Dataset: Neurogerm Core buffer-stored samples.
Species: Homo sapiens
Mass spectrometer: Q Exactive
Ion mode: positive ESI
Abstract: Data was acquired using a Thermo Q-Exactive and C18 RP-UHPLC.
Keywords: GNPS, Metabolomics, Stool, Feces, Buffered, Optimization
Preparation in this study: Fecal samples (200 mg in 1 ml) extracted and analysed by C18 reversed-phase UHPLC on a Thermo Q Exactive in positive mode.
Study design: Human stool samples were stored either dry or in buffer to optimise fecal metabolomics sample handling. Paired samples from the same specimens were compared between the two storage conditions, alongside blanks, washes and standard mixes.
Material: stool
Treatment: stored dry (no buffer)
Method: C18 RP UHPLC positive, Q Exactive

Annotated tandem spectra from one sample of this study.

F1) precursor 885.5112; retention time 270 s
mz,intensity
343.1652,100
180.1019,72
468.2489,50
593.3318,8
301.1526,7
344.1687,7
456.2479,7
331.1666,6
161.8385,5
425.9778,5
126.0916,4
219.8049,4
Unknown.

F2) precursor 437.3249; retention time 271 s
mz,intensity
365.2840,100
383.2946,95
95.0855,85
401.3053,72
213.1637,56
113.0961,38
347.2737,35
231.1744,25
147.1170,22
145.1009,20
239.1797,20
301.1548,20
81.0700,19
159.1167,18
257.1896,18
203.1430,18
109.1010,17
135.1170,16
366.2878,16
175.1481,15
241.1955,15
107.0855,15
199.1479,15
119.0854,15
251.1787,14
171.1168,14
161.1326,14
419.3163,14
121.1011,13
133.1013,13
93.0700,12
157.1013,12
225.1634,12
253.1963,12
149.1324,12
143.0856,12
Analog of 5beta-Bufol (CC(CCCC(C)(O)CO)C1CCC2C3C(O)CC4CC(O)CCC4(C)C3CC(O)C12C); mass difference -16.0313, -CH4. So [M+H]+ of C26H44O5. Treat the relationship as a lead only.
Annotated peaks: m/z 93.0700 C7H9+; m/z 95.0855 C7H11+; m/z 107.0855 C8H11+; m/z 109.1010 C8H13+; m/z 119.0854 C9H11+; m/z 121.1011 C9H13+; m/z 133.1013 C10H13+; m/z 135.1170 C10H15+; m/z 143.0856 C11H11+; m/z 145.1009 C11H13+; m/z 147.1170 C11H15+; m/z 149.1324 C11H17+; m/z 157.1013 C12H13+; m/z 159.1167 C12H15+; m/z 161.1326 C12H17+; m/z 171.1168 C13H15+; m/z 175.1481 C13H19+; m/z 199.1479 C15H19+; m/z 213.1637 C16H21+; m/z 225.1634 C17H21+; m/z 239.1797 C18H23+; m/z 347.2737 C26H35+ loss of H10O5; m/z 365.2840 C26H37O+ loss of H8O4; m/z 383.2946 C26H39O2+ loss of 3 H2O; m/z 401.3053 C26H41O3+ loss of 2 H2O

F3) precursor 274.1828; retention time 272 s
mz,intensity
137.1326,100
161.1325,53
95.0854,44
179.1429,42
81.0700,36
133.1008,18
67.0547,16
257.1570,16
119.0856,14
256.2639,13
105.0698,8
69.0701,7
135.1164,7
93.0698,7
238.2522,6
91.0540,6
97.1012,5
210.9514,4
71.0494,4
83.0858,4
The ion is C14H28NO2S+.
Annotated peaks: m/z 67.0547 C5H7+; m/z 69.0701 C5H9+; m/z 71.0494 C4H7O+; m/z 81.0700 C6H9+; m/z 83.0858 C6H11+; m/z 91.0540 C7H7+; m/z 93.0698 C7H9+; m/z 95.0854 C7H11+; m/z 97.1012 C7H13+; m/z 105.0698 C8H9+; m/z 119.0856 C9H11+; m/z 133.1008 C10H13+; m/z 135.1164 C10H15+; m/z 137.1326 C10H17+; m/z 161.1325 C12H17+; m/z 179.1429 C12H19O+ loss of C2H9NOS; m/z 257.1570 C14H25O2S+ loss of NH3

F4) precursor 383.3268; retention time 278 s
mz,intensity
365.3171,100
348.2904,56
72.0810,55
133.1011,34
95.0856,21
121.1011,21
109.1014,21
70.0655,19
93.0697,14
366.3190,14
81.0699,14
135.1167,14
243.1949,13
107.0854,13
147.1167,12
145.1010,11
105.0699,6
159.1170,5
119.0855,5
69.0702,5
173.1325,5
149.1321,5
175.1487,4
Likely formula C22H42N2O3 ([M+H]+, ion C22H43N2O3+).
Annotated peaks: m/z 69.0702 C5H9+; m/z 70.0655 C4H8N+; m/z 72.0810 C4H10N+; m/z 81.0699 C6H9+; m/z 93.0697 C7H9+; m/z 95.0856 C7H11+; m/z 105.0699 C8H9+; m/z 107.0854 C8H11+; m/z 109.1014 C8H13+; m/z 119.0855 C9H11+; m/z 121.1011 C9H13+; m/z 133.1011 C10H13+; m/z 135.1167 C10H15+; m/z 145.1010 C11H13+; m/z 147.1167 C11H15+; m/z 149.1321 C11H17+; m/z 159.1170 C12H15+; m/z 173.1325 C13H17+; m/z 175.1487 C13H19+; m/z 243.1949 C14H27O3+; m/z 348.2904 C22H38NO2+ loss of H2O + NH3; m/z 365.3171 C22H41N2O2+ loss of H2O

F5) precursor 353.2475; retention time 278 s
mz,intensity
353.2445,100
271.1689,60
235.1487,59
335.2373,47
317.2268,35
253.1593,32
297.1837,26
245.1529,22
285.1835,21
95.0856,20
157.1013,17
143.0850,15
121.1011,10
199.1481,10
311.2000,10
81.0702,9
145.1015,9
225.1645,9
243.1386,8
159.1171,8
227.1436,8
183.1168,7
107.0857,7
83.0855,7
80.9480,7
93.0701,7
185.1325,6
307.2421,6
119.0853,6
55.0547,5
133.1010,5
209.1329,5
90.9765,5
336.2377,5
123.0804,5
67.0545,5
Not annotated.

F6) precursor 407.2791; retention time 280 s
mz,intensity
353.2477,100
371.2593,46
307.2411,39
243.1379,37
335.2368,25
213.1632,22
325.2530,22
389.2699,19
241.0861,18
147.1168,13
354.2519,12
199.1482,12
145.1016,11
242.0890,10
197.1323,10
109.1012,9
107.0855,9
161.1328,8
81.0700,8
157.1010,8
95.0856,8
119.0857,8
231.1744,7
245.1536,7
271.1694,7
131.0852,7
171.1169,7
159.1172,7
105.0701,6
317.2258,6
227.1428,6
3-alpha-7-beta-12-keto, C24H38O5, [M+H]+, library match (level 2). SMILES CC(CCC(=O)O)C1CCC2C3C(O)CC4CC(O)CCC4(C)C3CC(=O)C12C.
Annotated peaks: m/z 81.0700 C6H9+; m/z 95.0856 C7H11+; m/z 105.0701 C8H9+; m/z 107.0855 C8H11+; m/z 109.1012 C8H13+; m/z 119.0857 C9H11+; m/z 131.0852 C10H11+; m/z 145.1016 C11H13+; m/z 147.1168 C11H15+; m/z 157.1010 C12H13+; m/z 159.1172 C12H15+; m/z 161.1328 C12H17+; m/z 171.1169 C13H15+; m/z 197.1323 C15H17+; m/z 199.1482 C15H19+; m/z 213.1632 C16H21+; m/z 231.1744 C16H23O+; m/z 245.1536 C16H21O2+; m/z 307.2411 C23H31+; m/z 317.2258 C24H29+ loss of H10O5; m/z 325.2530 C23H33O+ loss of CH6O4; m/z 335.2368 C24H31O+ loss of H8O4; m/z 353.2477 C24H33O2+ loss of 3 H2O; m/z 371.2593 C24H35O3+ loss of 2 H2O; m/z 389.2699 C24H37O4+ loss of H2O

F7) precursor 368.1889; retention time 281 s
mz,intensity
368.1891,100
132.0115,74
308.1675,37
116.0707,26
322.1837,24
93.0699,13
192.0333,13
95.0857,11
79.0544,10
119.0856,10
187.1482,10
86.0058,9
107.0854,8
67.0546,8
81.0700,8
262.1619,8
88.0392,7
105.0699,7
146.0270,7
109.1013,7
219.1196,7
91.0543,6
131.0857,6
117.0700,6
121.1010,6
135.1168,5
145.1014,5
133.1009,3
Likely formula C19H29NO4S ([M+H]+, ion C19H30NO4S+).
Annotated peaks: m/z 67.0546 C5H7+; m/z 79.0544 C6H7+; m/z 81.0700 C6H9+; m/z 86.0058 C3H4NS+; m/z 88.0392 C3H6NO2+; m/z 91.0543 C7H7+; m/z 93.0699 C7H9+; m/z 95.0857 C7H11+; m/z 105.0699 C8H9+; m/z 107.0854 C8H11+; m/z 109.1013 C8H13+; m/z 116.0707 C5H10NO2+; m/z 117.0700 C9H9+; m/z 119.0856 C9H11+; m/z 121.1010 C9H13+; m/z 131.0857 C10H11+; m/z 132.0115 C4H6NO2S+; m/z 133.1009 C10H13+; m/z 135.1168 C10H15+; m/z 145.1014 C11H13+; m/z 146.0270 C5H8NO2S+; m/z 187.1482 C14H19+; m/z 192.0333 C6H10NO4S+; m/z 219.1196 C14H19S+; m/z 262.1619 C16H24NS+; m/z 308.1675 C17H26NO2S+ loss of C2H4O2; m/z 322.1837 C18H28NO2S+ loss of CH2O2; m/z 368.1891 C19H30NO4S+ precursor

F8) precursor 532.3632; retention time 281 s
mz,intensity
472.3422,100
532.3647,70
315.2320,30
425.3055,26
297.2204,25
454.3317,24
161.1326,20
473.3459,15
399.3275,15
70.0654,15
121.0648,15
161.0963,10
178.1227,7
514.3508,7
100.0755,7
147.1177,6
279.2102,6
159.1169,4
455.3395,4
Precursor ion composition C31H50NO6+; no structure assigned.
Annotated peaks: m/z 70.0654 C4H8N+; m/z 100.0755 C5H10NO+; m/z 121.0648 C8H9O+; m/z 147.1177 C11H15+; m/z 159.1169 C12H15+; m/z 161.0963 C11H13O+; m/z 161.1326 C12H17+; m/z 178.1227 C11H16NO+; m/z 279.2102 C21H27+; m/z 297.2204 C21H29O+; m/z 315.2320 C21H31O2+; m/z 399.3275 C27H43O2+; m/z 425.3055 C28H41O3+; m/z 454.3317 C29H44NO3+ loss of C2H6O3; m/z 472.3422 C29H46NO4+ loss of C2H4O2; m/z 514.3508 C31H48NO5+ loss of H2O; m/z 532.3647 C31H50NO6+ precursor

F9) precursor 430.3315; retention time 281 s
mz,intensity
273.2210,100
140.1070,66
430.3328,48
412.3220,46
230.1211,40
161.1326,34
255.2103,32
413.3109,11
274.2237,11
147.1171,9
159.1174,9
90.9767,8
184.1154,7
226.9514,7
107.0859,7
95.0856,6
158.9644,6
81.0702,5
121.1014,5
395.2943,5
The ion is C27H44NO3+.
Annotated peaks: m/z 81.0702 C6H9+; m/z 95.0856 C7H11+; m/z 107.0859 C8H11+; m/z 121.1014 C9H13+; m/z 140.1070 C8H14NO+; m/z 147.1171 C11H15+; m/z 159.1174 C12H15+; m/z 161.1326 C12H17+; m/z 255.2103 C19H27+; m/z 273.2210 C19H29O+; m/z 395.2943 C27H39O2+ loss of H2O + NH3; m/z 412.3220 C27H42NO2+ loss of H2O; m/z 430.3328 C27H44NO3+ precursor

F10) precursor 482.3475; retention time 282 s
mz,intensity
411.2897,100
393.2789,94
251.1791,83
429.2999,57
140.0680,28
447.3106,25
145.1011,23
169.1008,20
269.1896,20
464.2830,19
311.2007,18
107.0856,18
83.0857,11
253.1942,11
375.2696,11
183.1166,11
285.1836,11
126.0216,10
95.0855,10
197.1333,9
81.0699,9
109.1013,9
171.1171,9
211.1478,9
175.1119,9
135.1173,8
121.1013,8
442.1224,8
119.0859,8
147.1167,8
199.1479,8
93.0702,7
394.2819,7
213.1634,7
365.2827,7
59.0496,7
Likely formula C27H44O6 ([M+NH4]+, ion C27H48NO6+). Likely class: Steroids and steroid derivatives.
Annotated peaks: m/z 59.0496 C3H7O+; m/z 81.0699 C6H9+; m/z 83.0857 C6H11+; m/z 93.0702 C7H9+; m/z 95.0855 C7H11+; m/z 107.0856 C8H11+; m/z 109.1013 C8H13+; m/z 119.0859 C9H11+; m/z 121.1013 C9H13+; m/z 135.1173 C10H15+; m/z 145.1011 C11H13+; m/z 147.1167 C11H15+; m/z 169.1008 C13H13+; m/z 171.1171 C13H15+; m/z 175.1119 C12H15O+; m/z 183.1166 C14H15+; m/z 197.1333 C15H17+; m/z 199.1479 C15H19+; m/z 211.1478 C16H19+; m/z 213.1634 C16H21+; m/z 251.1791 C19H23+; m/z 253.1942 C19H25+; m/z 365.2827 C26H37O+; m/z 393.2789 C27H37O2+ loss of H11NO4; m/z 411.2897 C27H39O3+ loss of H9NO3; m/z 429.2999 C27H41O4+ loss of 2 H2O + NH3; m/z 447.3106 C27H43O5+ loss of H2O + NH3

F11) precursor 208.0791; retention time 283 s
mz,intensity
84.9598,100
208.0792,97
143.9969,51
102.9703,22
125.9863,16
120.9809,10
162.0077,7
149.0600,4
Unknown.

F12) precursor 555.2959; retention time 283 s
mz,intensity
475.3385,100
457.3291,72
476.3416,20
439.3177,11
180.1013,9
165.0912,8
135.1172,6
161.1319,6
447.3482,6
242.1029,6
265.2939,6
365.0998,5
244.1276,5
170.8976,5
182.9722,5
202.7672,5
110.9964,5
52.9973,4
Likely formula C27H48O8S ([M+Na]+, ion C27H48NaO8S+).
Annotated peaks: m/z 135.1172 C10H15+; m/z 161.1319 C12H17+; m/z 165.0912 C10H13O2+; m/z 182.9722 C5H4NaO4S+; m/z 457.3291 C27H46NaO4+ loss of H2O4S; m/z 475.3385 C27H48NaO5+ loss of SO3

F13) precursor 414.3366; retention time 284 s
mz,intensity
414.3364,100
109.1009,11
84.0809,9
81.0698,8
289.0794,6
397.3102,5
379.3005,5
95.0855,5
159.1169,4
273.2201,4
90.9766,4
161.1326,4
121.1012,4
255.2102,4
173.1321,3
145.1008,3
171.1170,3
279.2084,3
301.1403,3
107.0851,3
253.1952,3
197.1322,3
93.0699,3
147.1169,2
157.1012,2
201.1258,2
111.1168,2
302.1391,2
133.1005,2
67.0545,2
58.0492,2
The ion is C27H44NO2+.
Annotated peaks: m/z 67.0545 C5H7+; m/z 81.0698 C6H9+; m/z 84.0809 C5H10N+; m/z 93.0699 C7H9+; m/z 95.0855 C7H11+; m/z 107.0851 C8H11+; m/z 109.1009 C8H13+; m/z 111.1168 C8H15+; m/z 121.1012 C9H13+; m/z 133.1005 C10H13+; m/z 145.1008 C11H13+; m/z 147.1169 C11H15+; m/z 157.1012 C12H13+; m/z 159.1169 C12H15+; m/z 161.1326 C12H17+; m/z 171.1170 C13H15+; m/z 173.1321 C13H17+; m/z 197.1322 C15H17+; m/z 253.1952 C19H25+; m/z 255.2102 C19H27+; m/z 273.2201 C19H29O+; m/z 379.3005 C27H39O+ loss of H2O + NH3; m/z 397.3102 C27H41O2+ loss of NH3; m/z 414.3364 C27H44NO2+ precursor

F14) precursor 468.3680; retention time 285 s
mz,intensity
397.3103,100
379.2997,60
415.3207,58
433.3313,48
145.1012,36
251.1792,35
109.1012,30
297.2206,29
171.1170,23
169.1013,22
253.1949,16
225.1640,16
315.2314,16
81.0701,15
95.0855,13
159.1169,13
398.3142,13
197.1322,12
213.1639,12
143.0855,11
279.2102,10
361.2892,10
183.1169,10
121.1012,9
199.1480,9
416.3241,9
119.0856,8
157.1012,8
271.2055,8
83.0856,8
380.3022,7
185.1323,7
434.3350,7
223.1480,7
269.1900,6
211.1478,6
Likely formula C27H46O5 ([M+NH4]+, ion C27H50NO5+). Likely class: Steroids and steroid derivatives.
Annotated peaks: m/z 81.0701 C6H9+; m/z 83.0856 C6H11+; m/z 95.0855 C7H11+; m/z 109.1012 C8H13+; m/z 119.0856 C9H11+; m/z 121.1012 C9H13+; m/z 143.0855 C11H11+; m/z 145.1012 C11H13+; m/z 157.1012 C12H13+; m/z 159.1169 C12H15+; m/z 169.1013 C13H13+; m/z 171.1170 C13H15+; m/z 183.1169 C14H15+; m/z 185.1323 C14H17+; m/z 197.1322 C15H17+; m/z 199.1480 C15H19+; m/z 211.1478 C16H19+; m/z 213.1639 C16H21+; m/z 223.1480 C17H19+; m/z 225.1640 C17H21+; m/z 251.1792 C19H23+; m/z 253.1949 C19H25+; m/z 379.2997 C27H39O+ loss of H11NO4; m/z 397.3103 C27H41O2+ loss of H9NO3; m/z 415.3207 C27H43O3+ loss of 2 H2O + NH3; m/z 433.3313 C27H45O4+ loss of H2O + NH3

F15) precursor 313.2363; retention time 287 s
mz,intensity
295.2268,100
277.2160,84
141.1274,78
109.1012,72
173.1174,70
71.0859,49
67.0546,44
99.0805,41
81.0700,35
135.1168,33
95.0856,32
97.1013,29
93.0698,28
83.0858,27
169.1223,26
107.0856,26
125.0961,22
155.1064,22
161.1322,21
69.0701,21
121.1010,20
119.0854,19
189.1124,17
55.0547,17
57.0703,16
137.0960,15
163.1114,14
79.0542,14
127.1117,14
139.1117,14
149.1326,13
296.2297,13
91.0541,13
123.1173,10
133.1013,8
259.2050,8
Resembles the [M+H]+ spectrum of FA 18:2;O (m/z 297.2424); the precursor differs by +O. So [M+H]+ of C18H32O4. The scaffold is a hypothesis.
Annotated peaks: m/z 55.0547 C4H7+; m/z 57.0703 C4H9+; m/z 67.0546 C5H7+; m/z 69.0701 C5H9+; m/z 71.0859 C5H11+; m/z 79.0542 C6H7+; m/z 81.0700 C6H9+; m/z 83.0858 C6H11+; m/z 91.0541 C7H7+; m/z 93.0698 C7H9+; m/z 95.0856 C7H11+; m/z 97.1013 C7H13+; m/z 99.0805 C6H11O+; m/z 107.0856 C8H11+; m/z 109.1012 C8H13+; m/z 119.0854 C9H11+; m/z 121.1010 C9H13+; m/z 123.1173 C9H15+; m/z 125.0961 C8H13O+; m/z 127.1117 C8H15O+; m/z 133.1013 C10H13+; m/z 135.1168 C10H15+; m/z 137.0960 C9H13O+; m/z 139.1117 C9H15O+; m/z 149.1326 C11H17+; m/z 155.1064 C9H15O2+; m/z 161.1322 C12H17+; m/z 163.1114 C11H15O+; m/z 169.1223 C10H17O2+; m/z 189.1124 C9H17O4+; m/z 259.2050 C18H27O+ loss of 3 H2O; m/z 277.2160 C18H29O2+ loss of 2 H2O; m/z 295.2268 C18H31O3+ loss of H2O

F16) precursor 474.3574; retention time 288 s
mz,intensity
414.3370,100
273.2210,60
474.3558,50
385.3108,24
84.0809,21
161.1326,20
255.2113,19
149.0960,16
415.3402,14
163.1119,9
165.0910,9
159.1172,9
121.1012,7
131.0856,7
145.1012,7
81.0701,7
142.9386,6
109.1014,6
The ion is C29H48NO4+. Likely class: Steroids and steroid derivatives.
Annotated peaks: m/z 81.0701 C6H9+; m/z 84.0809 C5H10N+; m/z 109.1014 C8H13+; m/z 121.1012 C9H13+; m/z 131.0856 C10H11+; m/z 145.1012 C11H13+; m/z 149.0960 C10H13O+; m/z 159.1172 C12H15+; m/z 161.1326 C12H17+; m/z 163.1119 C11H15O+; m/z 165.0910 C10H13O2+; m/z 255.2113 C19H27+; m/z 273.2210 C19H29O+; m/z 385.3108 C26H41O2+ loss of C3H7NO2; m/z 414.3370 C27H44NO2+ loss of C2H4O2; m/z 474.3558 C29H48NO4+ precursor

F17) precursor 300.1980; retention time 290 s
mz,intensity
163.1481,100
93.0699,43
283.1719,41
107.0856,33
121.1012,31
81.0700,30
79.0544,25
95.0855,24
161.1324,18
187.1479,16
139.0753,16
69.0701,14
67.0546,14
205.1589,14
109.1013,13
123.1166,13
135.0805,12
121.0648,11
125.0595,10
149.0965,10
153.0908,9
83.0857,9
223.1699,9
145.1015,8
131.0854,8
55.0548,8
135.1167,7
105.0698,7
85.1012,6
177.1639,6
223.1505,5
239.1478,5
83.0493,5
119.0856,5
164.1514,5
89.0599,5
The ion is C16H30NO2S+.
Annotated peaks: m/z 55.0548 C4H7+; m/z 67.0546 C5H7+; m/z 69.0701 C5H9+; m/z 79.0544 C6H7+; m/z 81.0700 C6H9+; m/z 83.0493 C5H7O+; m/z 83.0857 C6H11+; m/z 85.1012 C6H13+; m/z 93.0699 C7H9+; m/z 95.0855 C7H11+; m/z 105.0698 C8H9+; m/z 107.0856 C8H11+; m/z 109.1013 C8H13+; m/z 119.0856 C9H11+; m/z 121.0648 C8H9O+; m/z 121.1012 C9H13+; m/z 123.1166 C9H15+; m/z 125.0595 C7H9O2+; m/z 131.0854 C10H11+; m/z 135.0805 C9H11O+; m/z 135.1167 C10H15+; m/z 139.0753 C8H11O2+; m/z 145.1015 C11H13+; m/z 149.0965 C10H13O+; m/z 153.0908 C9H13O2+; m/z 161.1324 C12H17+; m/z 163.1481 C12H19+; m/z 177.1639 C13H21+; m/z 187.1479 C14H19+; m/z 205.1589 C14H21O+ loss of C2H9NOS; m/z 223.1505 C14H23S+ loss of C2H7NO2; m/z 223.1699 C14H23O2+ loss of C2H7NS; m/z 283.1719 C16H27O2S+ loss of NH3

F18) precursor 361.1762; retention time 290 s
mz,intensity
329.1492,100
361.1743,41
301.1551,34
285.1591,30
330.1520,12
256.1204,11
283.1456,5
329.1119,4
The ion is C19H25N2O5+.
Annotated peaks: m/z 256.1204 C15H16N2O2+•; m/z 285.1591 C17H21N2O2+ loss of C2H4O3; m/z 301.1551 C17H21N2O3+ loss of C2H4O2; m/z 329.1492 C18H21N2O4+ loss of CH4O; m/z 361.1743 C19H25N2O5+ precursor
